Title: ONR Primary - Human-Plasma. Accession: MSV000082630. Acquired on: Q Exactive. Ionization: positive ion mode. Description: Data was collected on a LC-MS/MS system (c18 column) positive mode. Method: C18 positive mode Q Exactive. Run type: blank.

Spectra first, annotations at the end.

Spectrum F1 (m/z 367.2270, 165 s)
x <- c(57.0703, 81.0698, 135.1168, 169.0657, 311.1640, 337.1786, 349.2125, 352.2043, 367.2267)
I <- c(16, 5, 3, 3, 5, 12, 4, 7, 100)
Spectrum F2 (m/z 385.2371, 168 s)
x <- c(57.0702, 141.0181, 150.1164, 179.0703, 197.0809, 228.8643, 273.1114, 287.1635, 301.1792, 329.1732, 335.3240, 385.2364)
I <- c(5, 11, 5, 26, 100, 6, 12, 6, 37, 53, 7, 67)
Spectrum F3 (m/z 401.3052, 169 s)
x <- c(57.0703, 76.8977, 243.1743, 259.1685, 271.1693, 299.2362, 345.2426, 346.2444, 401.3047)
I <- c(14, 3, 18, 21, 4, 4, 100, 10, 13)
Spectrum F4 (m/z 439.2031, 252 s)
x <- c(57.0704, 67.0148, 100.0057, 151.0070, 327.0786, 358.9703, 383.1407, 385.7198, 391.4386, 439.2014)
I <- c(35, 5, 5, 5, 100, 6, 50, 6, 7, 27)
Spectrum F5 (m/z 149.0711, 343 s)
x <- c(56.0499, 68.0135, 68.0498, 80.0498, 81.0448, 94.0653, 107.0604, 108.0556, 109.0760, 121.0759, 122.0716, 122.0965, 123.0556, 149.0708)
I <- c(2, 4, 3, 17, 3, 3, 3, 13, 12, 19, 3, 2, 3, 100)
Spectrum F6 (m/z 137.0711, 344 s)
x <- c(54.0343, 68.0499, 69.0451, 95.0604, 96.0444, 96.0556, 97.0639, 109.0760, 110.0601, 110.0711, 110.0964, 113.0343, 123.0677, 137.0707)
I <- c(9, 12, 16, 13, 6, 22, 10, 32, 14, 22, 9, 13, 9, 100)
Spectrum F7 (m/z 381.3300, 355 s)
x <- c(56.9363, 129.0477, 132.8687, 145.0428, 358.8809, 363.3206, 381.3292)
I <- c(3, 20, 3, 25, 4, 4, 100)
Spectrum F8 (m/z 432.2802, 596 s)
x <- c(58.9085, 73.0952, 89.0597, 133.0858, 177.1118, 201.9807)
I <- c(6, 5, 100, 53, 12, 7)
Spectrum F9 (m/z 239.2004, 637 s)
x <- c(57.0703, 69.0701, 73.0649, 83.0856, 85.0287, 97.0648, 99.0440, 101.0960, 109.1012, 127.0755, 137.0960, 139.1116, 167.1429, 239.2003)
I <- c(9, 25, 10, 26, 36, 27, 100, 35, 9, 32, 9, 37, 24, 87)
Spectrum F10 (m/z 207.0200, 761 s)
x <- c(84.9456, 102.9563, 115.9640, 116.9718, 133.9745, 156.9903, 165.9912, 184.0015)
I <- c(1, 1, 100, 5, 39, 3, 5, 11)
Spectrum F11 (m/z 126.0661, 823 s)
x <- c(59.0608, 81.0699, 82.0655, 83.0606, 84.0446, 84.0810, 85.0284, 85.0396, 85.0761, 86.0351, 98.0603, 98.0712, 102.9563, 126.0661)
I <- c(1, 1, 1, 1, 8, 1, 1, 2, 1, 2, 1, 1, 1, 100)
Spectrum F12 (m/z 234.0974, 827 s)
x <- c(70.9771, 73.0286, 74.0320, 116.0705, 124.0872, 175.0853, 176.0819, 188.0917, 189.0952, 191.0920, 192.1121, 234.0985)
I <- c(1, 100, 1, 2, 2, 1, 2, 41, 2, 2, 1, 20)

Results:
F1 (367.2270): Best ion formula, uncertain: C24H31O3+.
Peaks:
- 367.2267 C24H31O3+ precursor
- 352.2043 C23H28O3+•
- 337.1786 C22H25O3+ (loss of C2H6)
- 311.1640 C20H23O3+ (loss of C4H8)
- 169.0657 C12H9O+
- 135.1168 C10H15+
- 81.0698 C6H9+
- 57.0703 C4H9+
F2 (385.2371): Ion formula C24H33O4+; adduct and structure open.
Peaks:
- 385.2364 C24H33O4+ precursor
- 329.1732 C20H25O4+ (loss of C4H8)
- 301.1792 C19H25O3+ (loss of C5H8O)
- 287.1635 C18H23O3+ (loss of C6H10O)
- 273.1114 C16H17O4+
- 197.0809 C10H13O4+
- 179.0703 C10H11O3+
- 141.0181 C6H5O4+
- 57.0702 C4H9+
F3 (401.3052): Ion formula C26H41O3+; adduct and structure open.
Peaks:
- 401.3047 C26H41O3+ precursor
- 345.2426 C22H33O3+ (loss of C4H8)
- 271.1693 C18H23O2+
- 259.1685 C17H23O2+
- 243.1743 C17H23O+
- 57.0703 C4H9+
F4 (439.2031): Ion C26H32O4P+, likely [M+H]+ of C26H31O4P; structure open.
Peaks:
- 439.2014 C26H32O4P+ precursor
- 383.1407 C22H24O4P+ (loss of C4H8)
- 327.0786 C18H16O4P+
- 57.0704 C4H9+
Chance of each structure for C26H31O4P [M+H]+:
- bis(4-tert-butylphenyl) phenyl phosphate, CC(C)(C)c1ccc(OP(=O)(Oc2ccccc2)Oc2ccc(C(C)(C)C)cc2)cc1 (0.16)
- bis(2-tert-butylphenyl) phenyl phosphate, CC(C)(C)c1ccccc1OP(=O)(Oc1ccccc1)Oc1ccccc1C(C)(C)C (0.15)
- (2,4-ditert-butylphenyl) diphenyl phosphate, CC(C)(C)c1ccc(OP(=O)(Oc2ccccc2)Oc2ccccc2)c(C(C)(C)C)c1 (0.05)
- bis(3-tert-butylphenyl) phenyl phosphate, CC(C)(C)c1cccc(OP(=O)(Oc2ccccc2)Oc2cccc(C(C)(C)C)c2)c1 (0.03)
- not listed (0.61)
F5 (149.0711): Ion formula C8H9N2O+; adduct and structure open. Possibly formed in the source.
Peaks:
- 149.0708 C8H9N2O+ precursor
- 123.0556 C6H7N2O+ (loss of C2H2)
- 121.0759 C7H9N2+ (loss of CO)
- 107.0604 C6H7N2+ (loss of C2H2O)
- 94.0653 C6H8N+ (loss of C2HNO)
- 81.0448 C4H5N2+ (loss of C4H4O)
- 80.0498 C5H6N+ (loss of C3H3NO)
- 68.0498 C4H6N+ (loss of C4H3NO)
- 68.0135 C3H2NO+ (loss of C5H7N)
- 56.0499 C3H6N+ (loss of C5H3NO)
F6 (137.0711): Ion formula C7H9N2O+; adduct and structure open. (p = 0.99).
Peaks:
- 137.0707 C7H9N2O+ precursor
- 110.0601 C6H8NO+ (loss of HCN)
- 109.0760 C6H9N2+ (loss of CO)
- 97.0639 C6H9O+ (loss of CN2)
- 96.0444 C5H6NO+ (loss of C2H3N)
- 95.0604 C5H7N2+ (loss of C2H2O)
- 69.0451 C3H5N2+ (loss of C4H4O)
- 68.0499 C4H6N+ (loss of C3H3NO)
- 54.0343 C3H4N+ (loss of C4H5NO)
F7 (381.3300): Unassigned.
F8 (432.2802): [M+NH4]+ of C18H38O10: Nonaethylene glycol, OCCOCCOCCOCCOCCOCCOCCOCCOCCO, or an isomer much like it.
Peaks:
- 177.1118 C8H17O4+
- 133.0858 C6H13O3+
- 89.0597 C4H9O2+
Chance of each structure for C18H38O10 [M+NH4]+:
- Nonaethylene glycol, OCCOCCOCCOCCOCCOCCOCCOCCOCCO (0.43)
- not listed (0.57)
F9 (239.2004): Ion formula C15H27O2+; adduct and structure open.
Peaks:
- 239.2003 C15H27O2+ precursor
- 167.1429 C11H19O+ (loss of C4H8O)
- 139.1116 C9H15O+
- 137.0960 C9H13O+
- 127.0755 C7H11O2+
- 109.1012 C8H13+
- 101.0960 C6H13O+
- 99.0440 C5H7O2+
- 97.0648 C6H9O+
- 85.0287 C4H5O2+
- 83.0856 C6H11+
- 73.0649 C4H9O+
- 69.0701 C5H9+
- 57.0703 C4H9+
F10 (207.0200): Unassigned.
F11 (126.0661): Ion C5H8N3O+, likely [M+H]+ of C5H7N3O; structure open.
Peaks:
- 126.0661 C5H8N3O+ precursor
- 98.0712 C4H8N3+ (loss of CO)
- 85.0396 C3H5N2O+ (loss of C2H3N)
- 84.0446 C4H6NO+ (loss of CH2N2)
- 83.0606 C4H7N2+ (loss of HNCO)
- 59.0608 C2H7N2+ (loss of C3HNO)
Chance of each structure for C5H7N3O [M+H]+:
- 2-amino-4-hydroxy-6-methylpyrimidine, Cc1cc(O)nc(N)n1 (0.57)
- not listed (0.43)
F12 (234.0974): Ion formula C9H16NO6+; adduct and structure open. (p = 0.99).
Peaks:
- 234.0985 C9H16NO6+ precursor
- 188.0917 C8H14NO4+ (loss of CH2O2)
- 73.0286 C3H5O2+
Chance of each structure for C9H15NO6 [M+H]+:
- 2-[bis(2-formyloxyethyl)amino]ethyl formate, O=COCCN(CCOC=O)CCOC=O (0.25)
- 3-[bis(2-formyloxyethyl)amino]propanoic acid, O=COCCN(CCOC=O)CCC(=O)O (0.05)
- 3-[bis(2-carboxyethyl)amino]propanoic acid, O=C(O)CCN(CCC(=O)O)CCC(=O)O (0.04)
- not listed (0.66)
